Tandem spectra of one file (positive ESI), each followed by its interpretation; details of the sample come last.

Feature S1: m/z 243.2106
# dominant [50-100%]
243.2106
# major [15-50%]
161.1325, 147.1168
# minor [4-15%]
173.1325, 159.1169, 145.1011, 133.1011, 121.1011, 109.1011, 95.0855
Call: Ion formula C18H27+; adduct and structure open. Estimated probability 1.00. Retention time: 7.5 min.

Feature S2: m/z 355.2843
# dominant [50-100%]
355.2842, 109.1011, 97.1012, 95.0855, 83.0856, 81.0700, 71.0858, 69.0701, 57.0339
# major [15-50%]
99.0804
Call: Assigned ions: 97.1012 C7H13+, 95.0855 C7H11+, 83.0856 C6H11+. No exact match. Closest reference: MG 16:1 ([M+H-H2O]+ 311.2581), shifted by +44.0262 (+C2H4O). That gives C21H39O4+. The formula is firmer than the structure. Retention time: 7.4 min.

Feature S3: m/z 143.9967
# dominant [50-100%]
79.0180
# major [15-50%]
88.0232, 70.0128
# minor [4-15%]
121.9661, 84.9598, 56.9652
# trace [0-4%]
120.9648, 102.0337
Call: No confident match or formula. Retention time: 7.5 min.

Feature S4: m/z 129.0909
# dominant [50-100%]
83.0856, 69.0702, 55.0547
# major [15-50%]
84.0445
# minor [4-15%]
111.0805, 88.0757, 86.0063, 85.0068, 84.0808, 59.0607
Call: Main product ions: 83.0856 C6H11+, 55.0547 C4H7+. C7H13O2+; most likely C7H12O2 as [M+H]+. No structure assigned. Estimated probability 0.90. Retention time: 7.7 min.
Chance of each structure for C7H12O2 [M+H]+: 5-propyloxolan-2-one, CCCC1CCC(=O)O1: 0.09; CCC1CCCC(=O)O1: 0.03; not listed: 0.88

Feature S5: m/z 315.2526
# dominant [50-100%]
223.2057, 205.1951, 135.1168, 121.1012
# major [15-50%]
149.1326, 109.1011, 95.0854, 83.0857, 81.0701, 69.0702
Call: C18H35O4+; most likely C18H34O4 as [M+H]+. No structure assigned. Class: Glycerolipids. Estimated probability 0.98. Retention time: 7.8 min.

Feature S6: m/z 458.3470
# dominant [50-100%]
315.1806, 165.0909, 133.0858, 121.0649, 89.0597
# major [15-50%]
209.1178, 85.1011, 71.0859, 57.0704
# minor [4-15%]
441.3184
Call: Ion formula C25H48NO6+; adduct and structure open. Class: Benzene and substituted derivatives. Estimated probability 1.00. Retention time: 7.8 min.

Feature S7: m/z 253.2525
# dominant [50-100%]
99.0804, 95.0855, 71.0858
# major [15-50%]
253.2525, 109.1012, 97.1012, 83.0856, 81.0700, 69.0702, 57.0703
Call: Assigned ions: 109.1012 C8H13+, 99.0804 C6H11O+, 95.0855 C7H11+, 83.0856 C6H11+, 81.0700 C6H9+, 71.0858 C5H11+. Ion formula C17H33O+; adduct and structure open. Estimated probability 1.00. Retention time: 7.8 min.

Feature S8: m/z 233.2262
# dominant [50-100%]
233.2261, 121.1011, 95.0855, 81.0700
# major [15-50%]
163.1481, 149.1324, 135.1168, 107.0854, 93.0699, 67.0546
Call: Ion formula C17H29+; adduct and structure open. Estimated probability 1.00. Retention time: 7.6 min.

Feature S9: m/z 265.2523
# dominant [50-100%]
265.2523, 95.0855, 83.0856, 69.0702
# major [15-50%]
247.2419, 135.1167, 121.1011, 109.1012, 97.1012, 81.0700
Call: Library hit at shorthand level: FA 18:1 | C18H34O2 | [M+H-H2O]+. Class: fatty acid. Retention time: 7.8 min.

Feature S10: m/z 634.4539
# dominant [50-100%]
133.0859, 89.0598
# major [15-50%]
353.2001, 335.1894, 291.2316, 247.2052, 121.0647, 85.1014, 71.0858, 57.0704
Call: Ion formula C33H64NO10+; adduct and structure open. Estimated probability 1.00. Retention time: 7.6 min.

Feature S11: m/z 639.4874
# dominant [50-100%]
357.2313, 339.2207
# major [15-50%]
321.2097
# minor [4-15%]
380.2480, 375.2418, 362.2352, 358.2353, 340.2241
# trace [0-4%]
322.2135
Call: Not annotated. Retention time: 7.7 min.

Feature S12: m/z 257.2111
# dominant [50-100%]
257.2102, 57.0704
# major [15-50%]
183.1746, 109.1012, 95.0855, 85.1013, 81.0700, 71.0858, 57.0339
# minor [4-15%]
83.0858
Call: [M+H-H2O]+ of MG 12:0, C15H30O4; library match, given at the level the spectrum supports. Branching and the place of the chain on the backbone are not determined. Retention time: 7.8 min.

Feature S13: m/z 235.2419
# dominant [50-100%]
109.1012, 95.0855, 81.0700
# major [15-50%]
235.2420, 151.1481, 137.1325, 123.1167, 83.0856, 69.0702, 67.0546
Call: Assigned ions: 109.1012 C8H13+, 95.0855 C7H11+, 81.0700 C6H9+. Ion formula C17H31+; adduct and structure open. Estimated probability 1.00. Retention time: 7.8 min.
Chance of each structure: heptadeca-8,10-dien-7-ol, CCCCCCC=CC=CC(O)CCCCCC as [M+H-H2O]+: 0.14; heptadeca-9,11-dien-8-ol, CCCCCC=CC=CC(O)CCCCCCC as [M+H-H2O]+: 0.14; heptadeca-7,9-dien-6-ol, CCCCCCCC=CC=CC(O)CCCCC as [M+H-H2O]+: 0.13; 3Z,6Z,9Z-Heptadecatriene, CCC=CCC=CCC=CCCCCCCC as [M+H]+: 0.08; not listed: 0.51

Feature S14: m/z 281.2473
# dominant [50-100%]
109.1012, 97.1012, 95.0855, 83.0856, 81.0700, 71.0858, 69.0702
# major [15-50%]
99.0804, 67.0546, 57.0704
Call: Ion formula C18H33O2+; adduct and structure open. Estimated probability 1.00. Retention time: 7.8 min.
Chance of each structure for C18H34O3 [M+H-H2O]+: 10-Oxooctadecanoic acid, CCCCCCCCC(=O)CCCCCCCCC(=O)O: 0.30; FA 18:1+1O, CCCCCCCCC1OC1CCCCCCCC(=O)O: 0.03; not listed: 0.67

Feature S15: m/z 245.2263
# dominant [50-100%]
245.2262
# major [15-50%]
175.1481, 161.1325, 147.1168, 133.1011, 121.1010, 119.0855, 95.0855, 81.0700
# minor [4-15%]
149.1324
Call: Precursor ion composition C18H29+; no structure assigned. Retention time: 7.5 min.

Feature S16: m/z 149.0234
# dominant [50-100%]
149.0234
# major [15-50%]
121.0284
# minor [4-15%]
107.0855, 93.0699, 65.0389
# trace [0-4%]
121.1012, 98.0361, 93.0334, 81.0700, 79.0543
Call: Fragments: 121.0284 C7H5O2+, 93.0334 C6H5O+, 65.0389 C5H5+. Ion formula C8H5O3+; adduct and structure open. Estimated probability 1.00. Retention time: 7.5 min.

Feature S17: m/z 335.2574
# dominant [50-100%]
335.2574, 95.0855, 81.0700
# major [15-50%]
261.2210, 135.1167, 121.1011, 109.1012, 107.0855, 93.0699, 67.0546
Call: Fragment formulas: 95.0855 C7H11+, 81.0700 C6H9+, 67.0546 C5H7+. Ion formula C21H35O3+; adduct and structure open. Estimated probability 1.00. Retention time: 7.7 min.

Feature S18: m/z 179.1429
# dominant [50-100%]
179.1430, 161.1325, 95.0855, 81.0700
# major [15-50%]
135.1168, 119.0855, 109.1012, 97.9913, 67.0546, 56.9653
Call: Ion formula C12H19O+; adduct and structure open. Estimated probability 1.00. Retention time: 7.9 min.

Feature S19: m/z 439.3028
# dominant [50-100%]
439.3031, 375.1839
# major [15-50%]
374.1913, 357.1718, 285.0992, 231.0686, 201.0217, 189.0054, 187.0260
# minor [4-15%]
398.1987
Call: No confident match or formula. Retention time: 7.8 min.

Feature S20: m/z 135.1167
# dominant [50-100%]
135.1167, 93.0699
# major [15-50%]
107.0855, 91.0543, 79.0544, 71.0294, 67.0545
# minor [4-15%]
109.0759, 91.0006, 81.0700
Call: Peaks explained: 107.0855 C8H11+, 93.0699 C7H9+, 79.0544 C6H7+, 67.0545 C5H7+. Ion formula C10H15+; adduct and structure open. May be an in-source fragment. Estimated probability 0.99. Retention time: 7.6 min.

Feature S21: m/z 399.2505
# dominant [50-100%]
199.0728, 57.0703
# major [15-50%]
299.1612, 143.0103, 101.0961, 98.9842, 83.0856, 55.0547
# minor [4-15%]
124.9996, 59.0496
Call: C18H39O7P, seen as [M+H]+; assigned to Tri(butoxyethyl)phosphate, CCCCOCCOP(=O)(OCCOCCCC)OCCOCCCC. Class: Organic phosphoric acids and derivatives. Estimated probability 0.97. Retention time: 7.4 min.
Chance of each structure for C18H39O7P [M+H]+: Tri(butoxyethyl)phosphate, CCCCOCCOP(=O)(OCCOCCCC)OCCOCCCC: 0.97; not listed: 0.03

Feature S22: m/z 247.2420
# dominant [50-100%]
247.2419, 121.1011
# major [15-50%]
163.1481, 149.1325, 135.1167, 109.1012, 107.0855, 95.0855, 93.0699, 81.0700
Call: Fragments: 135.1167 C10H15+, 121.1011 C9H13+, 95.0855 C7H11+. Ion formula C18H31+; adduct and structure open. Estimated probability 1.00. Retention time: 7.7 min.

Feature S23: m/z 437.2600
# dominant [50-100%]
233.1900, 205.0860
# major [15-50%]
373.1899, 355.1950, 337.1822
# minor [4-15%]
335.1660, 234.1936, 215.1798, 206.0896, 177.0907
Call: No annotation. Retention time: 7.6 min.

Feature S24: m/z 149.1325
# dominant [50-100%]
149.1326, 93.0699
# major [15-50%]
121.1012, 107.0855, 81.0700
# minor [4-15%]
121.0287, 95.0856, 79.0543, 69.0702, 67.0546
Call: Ion formula C11H17+; adduct and structure open. Estimated probability 1.00. Retention time: 7.7 min.

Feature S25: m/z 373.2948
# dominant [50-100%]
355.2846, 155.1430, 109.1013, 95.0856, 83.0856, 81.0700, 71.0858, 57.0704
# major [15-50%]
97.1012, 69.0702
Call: Lipid MG 18:1;O (C21H40O5, [M+H]+); chains and positions are not fixed. Estimated probability 0.91. Retention time: 7.6 min.

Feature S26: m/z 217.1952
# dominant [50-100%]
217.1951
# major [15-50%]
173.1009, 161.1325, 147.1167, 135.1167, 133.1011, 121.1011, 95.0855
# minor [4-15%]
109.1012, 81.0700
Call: Fragments: 147.1167 C11H15+, 121.1011 C9H13+. Ion formula C16H25+; adduct and structure open. Estimated probability 1.00. Retention time: 7.4 min.

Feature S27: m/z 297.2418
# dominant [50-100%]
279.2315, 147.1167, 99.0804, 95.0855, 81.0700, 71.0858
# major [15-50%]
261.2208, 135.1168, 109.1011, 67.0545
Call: Ion formula C18H33O3+; adduct and structure open. Estimated probability 1.00. Retention time: 7.7 min.

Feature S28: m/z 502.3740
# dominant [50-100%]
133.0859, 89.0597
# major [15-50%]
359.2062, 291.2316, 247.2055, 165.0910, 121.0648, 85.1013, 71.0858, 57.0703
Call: Ion formula C27H52NO7+; adduct and structure open. Class: Benzene and substituted derivatives. Estimated probability 1.00. Retention time: 7.7 min.

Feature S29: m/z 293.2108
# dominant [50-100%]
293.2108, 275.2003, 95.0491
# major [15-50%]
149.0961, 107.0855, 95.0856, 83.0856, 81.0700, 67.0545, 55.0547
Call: Ion formula C18H29O3+; adduct and structure open. Class: Fatty Acyls. Estimated probability 1.00. Retention time: 7.9 min.

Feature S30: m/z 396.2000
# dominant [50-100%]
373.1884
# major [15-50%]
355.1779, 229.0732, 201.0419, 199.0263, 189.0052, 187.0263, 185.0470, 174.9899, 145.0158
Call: Not annotated. Retention time: 7.8 min.

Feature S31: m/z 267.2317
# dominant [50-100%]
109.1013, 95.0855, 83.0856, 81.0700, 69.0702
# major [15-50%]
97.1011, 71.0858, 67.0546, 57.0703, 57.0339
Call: Assigned ions: 95.0855 C7H11+, 81.0700 C6H9+. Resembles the [M+H]+ spectrum of FA 18:1 (m/z 283.2632); the precursor differs by -CH4. Likely C17H30O2, observed as [M+H]+. Treat the relationship as a lead only. Retention time: 7.6 min.

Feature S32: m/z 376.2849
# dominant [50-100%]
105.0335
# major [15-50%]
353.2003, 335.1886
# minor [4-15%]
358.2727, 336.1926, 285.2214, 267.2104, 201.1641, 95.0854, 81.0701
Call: Main product ions: 358.2727 C23H36NO2+, 285.2214 C20H29O+, 267.2104 C20H27+, 201.1641 C15H21+, 105.0335 C7H5O+, 95.0854 C7H11+. Ion formula C23H38NO3+; adduct and structure open. Estimated probability 0.93. Retention time: 7.7 min.

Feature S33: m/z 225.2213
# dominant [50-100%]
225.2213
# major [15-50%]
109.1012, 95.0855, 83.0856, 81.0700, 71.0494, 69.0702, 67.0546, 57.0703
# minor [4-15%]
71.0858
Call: Ion formula C15H29O+; adduct and structure open. Estimated probability 1.00. Retention time: 7.6 min.
Chance of each structure: pentadec-2-en-4-one, CC=CC(=O)CCCCCCCCCCC as [M+H]+: 0.08; 2-hydroxypentadecan-4-one, CCCCCCCCCCCC(=O)CC(C)O as [M+H-H2O]+: 0.04; 1-hydroxypentadecan-4-one, CCCCCCCCCCCC(=O)CCCO as [M+H-H2O]+: 0.03; pentadec-3-en-2-one, CCCCCCCCCCCC=CC(C)=O as [M+H]+: 0.03; not listed: 0.82

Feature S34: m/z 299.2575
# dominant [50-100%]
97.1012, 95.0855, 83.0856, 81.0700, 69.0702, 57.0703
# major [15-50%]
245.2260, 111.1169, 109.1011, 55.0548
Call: Ion formula C18H35O3+; adduct and structure open. Estimated probability 1.00. Retention time: 7.4 min.

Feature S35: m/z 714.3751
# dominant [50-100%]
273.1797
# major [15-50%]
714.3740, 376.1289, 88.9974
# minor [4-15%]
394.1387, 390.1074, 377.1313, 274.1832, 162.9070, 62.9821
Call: Unassigned. Retention time: 7.7 min.

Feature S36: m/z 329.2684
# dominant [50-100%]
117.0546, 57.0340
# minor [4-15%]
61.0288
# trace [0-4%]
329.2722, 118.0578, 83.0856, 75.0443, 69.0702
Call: Fragment formulas: 117.0546 C5H9O3+, 57.0340 C3H5O+. C19H37O4+; most likely C19H36O4 as [M+H]+. No structure assigned. Estimated probability 0.85. Retention time: 7.4 min.

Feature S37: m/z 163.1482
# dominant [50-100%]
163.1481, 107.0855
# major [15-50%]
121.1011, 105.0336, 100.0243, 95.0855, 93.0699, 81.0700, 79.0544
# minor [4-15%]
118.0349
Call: Ion formula C12H19+; adduct and structure open. Estimated probability 0.98. Retention time: 7.8 min.

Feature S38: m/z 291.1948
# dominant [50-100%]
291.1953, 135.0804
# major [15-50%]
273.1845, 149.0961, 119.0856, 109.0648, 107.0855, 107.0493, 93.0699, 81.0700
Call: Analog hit: FA 18:4;O | [M+H]+ | delta -2.0157 | -H2. So [M+H]+ of C18H26O3. Treat the relationship as a lead only. Retention time: 7.7 min.

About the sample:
Species: Escherichia coli
Acquired on: Q Exactive
Preparation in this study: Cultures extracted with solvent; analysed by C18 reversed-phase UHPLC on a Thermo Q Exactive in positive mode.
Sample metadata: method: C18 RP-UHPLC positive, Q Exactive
Dataset: cheese cultures - Jan 2018
Accession: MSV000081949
